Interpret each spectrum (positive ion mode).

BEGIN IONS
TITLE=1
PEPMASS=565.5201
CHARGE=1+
83.086 228 C6H11+
95.086 237 C7H11+
97.101 216 C7H13+
109.102 151 C8H13+
121.102 187 C9H13+
135.117 214 C10H15+
149.133 140 C11H17+
247.243 210 C18H31+
265.253 999 C18H33O+
283.264 593 C18H35O2+
END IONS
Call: The ion is C36H69O4+. RT = 966 s

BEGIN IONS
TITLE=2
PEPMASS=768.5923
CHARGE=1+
86.097 44 C5H12N+
146.982 38
179.001 97
184.074 999
194.997 53
213.007 35
768.586 157 C44H83NO7P+ (precursor)
END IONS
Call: The ion is C44H83NO7P+. Likely class: Glycerophospholipids. RT = 1161 s

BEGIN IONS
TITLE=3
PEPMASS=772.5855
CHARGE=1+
86.097 40 C5H12N+
179.001 77
184.074 999
769.674 68
772.584 123 C43H83NO8P+ (precursor)
END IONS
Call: Ion C43H83NO8P+, likely [M+H]+ of C43H82NO8P; structure open. RT = 1173 s

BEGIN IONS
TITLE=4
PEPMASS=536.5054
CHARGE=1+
82.066 34
95.086 27
250.253 93 C17H32N+
262.254 999 C18H32N+
280.264 106 C18H34NO+
518.493 286 C34H64NO2+
END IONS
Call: Ion C34H66NO3+, likely [M+H]+ of C34H65NO3; structure open. RT = 1200 s

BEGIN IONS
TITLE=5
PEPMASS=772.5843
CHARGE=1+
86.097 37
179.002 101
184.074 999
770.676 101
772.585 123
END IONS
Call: Ion C43H83NO8P+, likely [M+H]+ of C43H82NO8P; structure open. RT = 1246 s

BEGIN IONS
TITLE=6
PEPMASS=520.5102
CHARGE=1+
82.065 54 C5H8N+
95.086 23
252.270 119 C17H34N+
264.270 999 C18H34N+
520.509 226 C34H66NO2+ (precursor)
END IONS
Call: The ion is C34H66NO2+. RT = 1267 s

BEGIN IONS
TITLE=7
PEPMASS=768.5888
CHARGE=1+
86.097 53 C5H12N+
146.983 73
184.074 999
194.996 78
213.007 37
768.588 176 C44H83NO7P+ (precursor)
END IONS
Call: The ion is C44H83NO7P+. RT = 1271 s

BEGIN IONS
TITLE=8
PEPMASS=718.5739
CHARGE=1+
81.070 22
86.097 44 C5H12N+
125.001 30
184.074 999
575.504 118 C37H67O4+
716.519 61
718.572 208 C40H81NO7P+ (precursor)
END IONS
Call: Level 3: PC O-32:1 | C40H80NO7P | [M+H]+. RT = 1323 s

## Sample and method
Source: Mus musculus
MS platform: impact II
Preparation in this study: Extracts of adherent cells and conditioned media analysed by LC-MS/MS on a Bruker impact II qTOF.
Time: 24 h post exposure
Treatment: exposed to B. thailandensis
Dose: MOI 200
Strain: RAW264.7
Material: cells
Study: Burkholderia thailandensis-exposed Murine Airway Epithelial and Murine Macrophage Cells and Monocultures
